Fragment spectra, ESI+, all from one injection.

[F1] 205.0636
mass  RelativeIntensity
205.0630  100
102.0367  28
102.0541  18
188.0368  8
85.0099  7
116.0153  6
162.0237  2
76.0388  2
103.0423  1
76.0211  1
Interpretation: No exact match. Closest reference: Cys-gly, NC(CS)C(=O)NCC(=O)O ([M+H]+ 179.0485), shifted by +26.0157 (+C2H2). That gives C7H12N2O3S ([M+H]+). Most simply C2H2 more (two carbons and a double bond), position undetermined. Treat the relationship as a lead only. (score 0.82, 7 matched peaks). Retention 0.7 min.
Peaks: m/z 205.0630 C7H13N2O3S+ precursor | m/z 188.0368 C7H10NO3S+ (loss of NH3) | m/z 116.0153 C4H6NOS+ (loss of C3H7NO2) | m/z 102.0541 C4H8NO2+ | m/z 102.0367 C4H8NS+ | m/z 85.0099 C4H5S+ | m/z 76.0388 C2H6NO2+ | m/z 76.0211 C2H6NS+

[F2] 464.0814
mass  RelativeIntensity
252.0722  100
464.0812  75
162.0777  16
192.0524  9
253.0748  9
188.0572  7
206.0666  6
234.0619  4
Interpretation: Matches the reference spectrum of 2-[[9-[(2S,3S,4R,5R)-3,4-dihydroxy-5-(phosphonooxymethyl)oxolan-2-yl]purin-6-yl]amino]butanedioic acid. Formula C14H18N5O11P, ion [M+H]+, structure O=C(O)CC(Nc1ncnc2c1ncn2C1OC(COP(=O)(O)O)C(O)C1O)C(=O)O. Class: Purine nucleotides. Retention 1.5 min.
Peaks: m/z 464.0812 C14H19N5O11P+ precursor | m/z 252.0722 C9H10N5O4+ from *n1cnc2c(NC(CC(=O)O)C(=O)O)ncnc21 | m/z 234.0619 C9H8N5O3+ | m/z 206.0666 C8H8N5O2+ | m/z 192.0524 C5H11N3O3P+

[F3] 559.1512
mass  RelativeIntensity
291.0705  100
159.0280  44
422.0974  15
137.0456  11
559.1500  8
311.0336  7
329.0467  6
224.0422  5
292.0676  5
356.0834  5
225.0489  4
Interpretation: Ion formula C20H24N8NaO10+; adduct and structure open. Retention 1.1 min.
Peaks: m/z 559.1500 C20H24N8NaO10+ precursor | m/z 422.0974 C19H14N6O6+• | m/z 225.0489 C8H6N6NaO+ | m/z 224.0422 C10H7N3NaO2+ | m/z 137.0456 C5H5N4O+

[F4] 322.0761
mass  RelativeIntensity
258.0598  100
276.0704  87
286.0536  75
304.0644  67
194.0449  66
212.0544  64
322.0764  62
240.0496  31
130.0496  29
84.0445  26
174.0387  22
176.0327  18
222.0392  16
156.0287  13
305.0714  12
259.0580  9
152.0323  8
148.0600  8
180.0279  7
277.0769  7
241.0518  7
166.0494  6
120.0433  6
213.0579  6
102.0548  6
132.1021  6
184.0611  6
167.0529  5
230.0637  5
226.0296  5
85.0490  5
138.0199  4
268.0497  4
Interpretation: Ion formula C11H16NO10+; adduct and structure open. Class: Carboxylic acids and derivatives. Retention 0.5 min.
Peaks: m/z 322.0764 C11H16NO10+ precursor | m/z 304.0644 C11H14NO9+ (loss of H2O) | m/z 286.0536 C11H12NO8+ (loss of 2 H2O) | m/z 276.0704 C10H14NO8+ (loss of CH2O2) | m/z 258.0598 C10H12NO7+ (loss of CH2O2 + H2O) | m/z 240.0496 C10H10NO6+ (loss of CH6O4) | m/z 222.0392 C10H8NO5+ | m/z 212.0544 C9H10NO5+ | m/z 194.0449 C9H8NO4+ | m/z 180.0279 C8H6NO4+ | m/z 174.0387 C6H8NO5+ | m/z 166.0494 C8H8NO3+ | m/z 156.0287 C6H6NO4+ | m/z 148.0600 C5H10NO4+ | m/z 130.0496 C5H8NO3+ | m/z 120.0433 C7H6NO+ | m/z 102.0548 C4H8NO2+ | m/z 84.0445 C4H6NO+

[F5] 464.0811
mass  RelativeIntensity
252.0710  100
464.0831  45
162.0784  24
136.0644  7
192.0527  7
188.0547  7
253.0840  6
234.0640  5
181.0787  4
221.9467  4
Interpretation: [M+H]+ of C14H18N5O11P. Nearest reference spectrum 2-[[9-[(2S,3S,4R,5R)-3,4-dihydroxy-5-(phosphonooxymethyl)oxolan-2-yl]purin-6-yl]amino]butanedioic acid, O=C(O)CC(Nc1ncnc2c1ncn2C1OC(COP(=O)(O)O)C(O)C1O)C(=O)O; the fit is partial, so an isomer is as likely. Class: Nucleosides, nucleotides, and analogues > Purine nucleotides. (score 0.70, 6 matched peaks). Retention 1.3 min.
Peaks: m/z 464.0831 C14H19N5O11P+ precursor | m/z 234.0640 C7H13N3O4P+ | m/z 192.0527 C5H11N3O3P+

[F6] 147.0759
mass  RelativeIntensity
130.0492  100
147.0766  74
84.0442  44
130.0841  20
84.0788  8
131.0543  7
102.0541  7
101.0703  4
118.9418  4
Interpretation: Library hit: Glutamine; C5H10N2O3; [M+H]+; NC(=O)CCC(N)C(=O)O. Compound class: Organic acids and derivatives / Carboxylic acids and derivatives. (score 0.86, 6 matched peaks). Retention 0.4 min.
Peaks: m/z 147.0766 C5H11N2O3+ precursor | m/z 130.0492 C5H8NO3+ (loss of NH3) | m/z 102.0541 C4H8NO2+ (loss of CH3NO) | m/z 101.0703 C4H9N2O+ (loss of CH2O2) | m/z 84.0442 C4H6NO+ (loss of CH5NO2)

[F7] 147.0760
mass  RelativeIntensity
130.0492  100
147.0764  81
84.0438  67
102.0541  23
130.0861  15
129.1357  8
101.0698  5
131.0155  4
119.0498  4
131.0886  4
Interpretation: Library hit: Glutamine; C5H10N2O3; [M+H]+; NC(=O)CCC(N)C(=O)O. (Organic acids and derivatives / Carboxylic acids and derivatives). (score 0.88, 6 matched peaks). Retention 0.4 min.
Peaks: m/z 147.0764 C5H11N2O3+ precursor | m/z 130.0492 C5H8NO3+ (loss of NH3) | m/z 102.0541 C4H8NO2+ (loss of CH3NO) | m/z 101.0698 C4H9N2O+ (loss of CH2O2) | m/z 84.0438 C4H6NO+ (loss of CH5NO2)

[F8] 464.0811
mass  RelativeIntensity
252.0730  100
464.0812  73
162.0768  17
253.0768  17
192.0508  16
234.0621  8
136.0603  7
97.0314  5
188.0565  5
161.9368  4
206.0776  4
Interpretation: Formula C14H18N5O11P, ion [M+H]+. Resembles 2-[[9-[(2S,3S,4R,5R)-3,4-dihydroxy-5-(phosphonooxymethyl)oxolan-2-yl]purin-6-yl]amino]butanedioic acid (O=C(O)CC(Nc1ncnc2c1ncn2C1OC(COP(=O)(O)O)C(O)C1O)C(=O)O) but not peak for peak; possibly an isomer. Compound class: Purine nucleotides. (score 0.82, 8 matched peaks). Retention 1.4 min.
Peaks: m/z 464.0812 C14H19N5O11P+ precursor | m/z 192.0508 C7H6N5O2+ | m/z 188.0565 C8H6N5O+ | m/z 162.0768 C7H8N5+ | m/z 136.0603 C4H10NO4+

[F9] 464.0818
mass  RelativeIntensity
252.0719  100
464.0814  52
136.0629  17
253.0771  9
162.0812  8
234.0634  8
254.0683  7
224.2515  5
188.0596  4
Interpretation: Tentative: 2-[[9-[(2S,3S,4R,5R)-3,4-dihydroxy-5-(phosphonooxymethyl)oxolan-2-yl]purin-6-yl]amino]butanedioic acid (C14H18N5O11P, [M+H]+), O=C(O)C(CC(=O)O)Nc1ncnc2c1ncn2C1OC(COP(=O)(O)O)C(O)C1O, or a close isomer. Compound class: Purine nucleotides. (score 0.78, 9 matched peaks). Retention 1.3 min.
Peaks: m/z 464.0814 C14H19N5O11P+ precursor | m/z 234.0634 C7H13N3O4P+

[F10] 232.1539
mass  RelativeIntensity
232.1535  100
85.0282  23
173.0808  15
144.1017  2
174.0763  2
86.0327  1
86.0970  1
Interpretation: Level 3: CAR 4:0 | C11H21NO4 | [M+H]+. Branching and the place of the chain on the backbone are not determined. Retention 1.5 min.
Peaks: m/z 232.1535 C11H22NO4+ precursor | m/z 174.0763 C7H12NO4+ (loss of C4H10) | m/z 173.0808 C8H13O4+ (loss of C3H9N) | m/z 144.1017 C7H14NO2+ (loss of C4H8O2) | m/z 86.0970 C5H12N+ | m/z 85.0282 C4H5O2+

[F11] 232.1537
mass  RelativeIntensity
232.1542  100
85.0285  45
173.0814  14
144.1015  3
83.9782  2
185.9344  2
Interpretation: Lipid: CAR 4:0 (C11H21NO4, [M+H]+). Retention 1.5 min.
Peaks: m/z 232.1542 C11H22NO4+ precursor | m/z 144.1015 C7H14NO2+ (loss of C4H8O2) | m/z 85.0285 C4H5O2+

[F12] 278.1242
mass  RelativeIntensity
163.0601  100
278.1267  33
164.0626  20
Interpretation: Queuine, Nc1nc2[nH]cc(CNC3C=CC(O)C3O)c2c(=O)[nH]1; C12H15N5O3, [M+H]+. No standard was run. Retention 1.0 min.
Possible structures for C12H15N5O3 [M+H]+ (probability): Queuine, Nc1nc2[nH]cc(CNC3C=CC(O)C3O)c2c(=O)[nH]1 100% | something else 0%
Peaks: m/z 278.1267 C12H16N5O3+ precursor | m/z 163.0601 C7H7N4O+ from *Cc1c[nH]c2nc(N)[nH]c(=O)c12

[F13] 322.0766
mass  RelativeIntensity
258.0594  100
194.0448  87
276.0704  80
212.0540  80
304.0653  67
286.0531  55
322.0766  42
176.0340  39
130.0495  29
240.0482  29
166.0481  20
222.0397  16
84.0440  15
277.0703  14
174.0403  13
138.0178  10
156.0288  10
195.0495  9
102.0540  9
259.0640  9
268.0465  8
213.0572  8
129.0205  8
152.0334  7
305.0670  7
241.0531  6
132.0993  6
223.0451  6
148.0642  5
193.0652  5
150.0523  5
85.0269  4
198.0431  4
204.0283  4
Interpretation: Ion formula C11H16NO10+; adduct and structure open. Class: Carboxylic acids and derivatives. Retention 0.6 min.
Peaks: m/z 322.0766 C11H16NO10+ precursor | m/z 304.0653 C11H14NO9+ (loss of H2O) | m/z 276.0704 C10H14NO8+ (loss of CH2O2) | m/z 258.0594 C10H12NO7+ (loss of CH2O2 + H2O) | m/z 222.0397 C10H8NO5+ | m/z 212.0540 C9H10NO5+ | m/z 204.0283 C10H6NO4+ | m/z 194.0448 C9H8NO4+ | m/z 176.0340 C9H6NO3+ | m/z 156.0288 C6H6NO4+ | m/z 152.0334 C7H6NO3+ | m/z 138.0178 C6H4NO3+ | m/z 130.0495 C5H8NO3+ | m/z 102.0540 C4H8NO2+ | m/z 84.0440 C4H6NO+

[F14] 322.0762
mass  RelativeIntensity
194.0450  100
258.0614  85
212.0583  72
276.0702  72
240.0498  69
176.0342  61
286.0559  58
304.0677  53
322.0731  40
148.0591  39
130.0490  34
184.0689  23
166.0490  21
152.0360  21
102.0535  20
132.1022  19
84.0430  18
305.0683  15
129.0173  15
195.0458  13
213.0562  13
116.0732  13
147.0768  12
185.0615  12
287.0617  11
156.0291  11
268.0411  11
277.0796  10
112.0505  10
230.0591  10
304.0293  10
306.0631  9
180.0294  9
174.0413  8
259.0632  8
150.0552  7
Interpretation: C11H16NO10+; most likely C11H15NO10 as [M+H]+. No structure assigned. Class: Carboxylic acids and derivatives. Retention 0.4 min.
Possible structures for C11H15NO10 [M+H]+ (probability): O=C(O)CCC(NC(=O)CC(O)(CC(=O)O)C(=O)O)C(=O)O 19% | O=C(O)CCC(NC(=O)C(O)(CC(=O)O)CC(=O)O)C(=O)O 6% | something else 75%
Peaks: m/z 322.0731 C11H16NO10+ precursor | m/z 286.0559 C11H12NO8+ (loss of 2 H2O) | m/z 277.0796 C10H15NO8+• | m/z 276.0702 C10H14NO8+ (loss of CH2O2) | m/z 240.0498 C10H10NO6+ (loss of CH6O4) | m/z 194.0450 C9H8NO4+ | m/z 180.0294 C8H6NO4+ | m/z 176.0342 C9H6NO3+ | m/z 166.0490 C8H8NO3+ | m/z 156.0291 C6H6NO4+ | m/z 150.0552 C8H8NO2+ | m/z 148.0591 C5H10NO4+ | m/z 130.0490 C5H8NO3+ | m/z 129.0173 C5H5O4+

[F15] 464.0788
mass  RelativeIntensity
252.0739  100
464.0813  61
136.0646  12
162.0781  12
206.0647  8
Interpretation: N(6)-(1,2-dicarboxyethyl)-AMP, O=C(O)CC(Nc1ncnc2c1ncn2C1OC(COP(=O)(O)O)C(O)C1O)C(=O)O; C14H18N5O11P, [M+H]+. No standard was run. Class: Purine nucleotides. Retention 1.3 min.
Possible structures for C14H18N5O11P [M+H]+ (probability): N(6)-(1,2-dicarboxyethyl)-AMP, O=C(O)CC(Nc1ncnc2c1ncn2C1OC(COP(=O)(O)O)C(O)C1O)C(=O)O 90% | something else 10%
Peaks: m/z 464.0813 C14H19N5O11P+ precursor | m/z 252.0739 C7H15N3O5P+

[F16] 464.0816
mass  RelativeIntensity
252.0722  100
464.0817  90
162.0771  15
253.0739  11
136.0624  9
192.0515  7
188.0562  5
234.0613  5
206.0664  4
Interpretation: Putatively 2-[[9-[(2S,3S,4R,5R)-3,4-dihydroxy-5-(phosphonooxymethyl)oxolan-2-yl]purin-6-yl]amino]butanedioic acid (C14H18N5O11P, [M+H]+): n1cnc(NC(CC(=O)O)C(=O)O)c2ncn(C3OC(COP(=O)(O)O)C(O)C3O)c12. Compound class: Nucleosides, nucleotides, and analogues > Purine nucleotides. Retention 1.5 min.
Peaks: m/z 464.0817 C14H19N5O11P+ precursor | m/z 252.0722 C9H10N5O4+ from *n1cnc2c(NC(CC(=O)O)C(=O)O)ncnc21 | m/z 234.0613 C9H8N5O3+ | m/z 206.0664 C8H8N5O2+ | m/z 192.0515 C7H6N5O2+ | m/z 188.0562 C8H6N5O+ | m/z 162.0771 C7H8N5+

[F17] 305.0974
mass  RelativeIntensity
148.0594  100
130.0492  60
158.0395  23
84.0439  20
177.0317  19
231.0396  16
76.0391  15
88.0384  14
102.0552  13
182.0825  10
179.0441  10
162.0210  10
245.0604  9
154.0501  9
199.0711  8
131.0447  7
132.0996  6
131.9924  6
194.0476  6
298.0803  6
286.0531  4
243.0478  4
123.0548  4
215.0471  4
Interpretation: [M+H]+ of C11H16N2O8: spaglumic acid, CC(=O)NC(CC(=O)O)C(=O)NC(CCC(=O)O)C(=O)O, or an isomer much like it. Retention 0.5 min.
Possible structures for C11H16N2O8 [M+H]+ (probability): CC(=O)NC(CC(=O)NC(CCC(=O)O)C(=O)O)C(=O)O 30% | spaglumic acid, CC(=O)NC(CC(=O)O)C(=O)NC(CCC(=O)O)C(=O)O 29% | something else 41%
Peaks: m/z 199.0711 C8H11N2O4+ | m/z 179.0441 C8H7N2O3+ | m/z 154.0501 C7H8NO3+ | m/z 148.0594 C5H10NO4+ | m/z 131.9924 C3H2NO5+ | m/z 131.0447 C4H7N2O3+ | m/z 130.0492 C5H8NO3+ | m/z 123.0548 C6H7N2O+ | m/z 102.0552 C4H8NO2+ | m/z 88.0384 C3H6NO2+ | m/z 84.0439 C4H6NO+ | m/z 76.0391 C2H6NO2+

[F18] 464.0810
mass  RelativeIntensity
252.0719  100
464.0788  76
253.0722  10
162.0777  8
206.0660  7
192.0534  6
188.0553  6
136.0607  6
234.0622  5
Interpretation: C14H18N5O11P, seen as [M+H]+. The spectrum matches 2-[[9-[(2S,3S,4R,5R)-3,4-dihydroxy-5-(phosphonooxymethyl)oxolan-2-yl]purin-6-yl]amino]butanedioic acid, O=C(O)CC(Nc1ncnc2c1ncn2C1OC(COP(=O)(O)O)C(O)C1O)C(=O)O (MSI level 2). Compound class: Purine nucleotides. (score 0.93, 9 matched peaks). Retention 1.5 min.
Peaks: m/z 464.0788 C14H19N5O11P+ precursor | m/z 192.0534 C5H11N3O3P+

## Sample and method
Species: Mus musculus
Acquired on: maXis
Sample metadata: health: autism spectrum disorder model
Dataset: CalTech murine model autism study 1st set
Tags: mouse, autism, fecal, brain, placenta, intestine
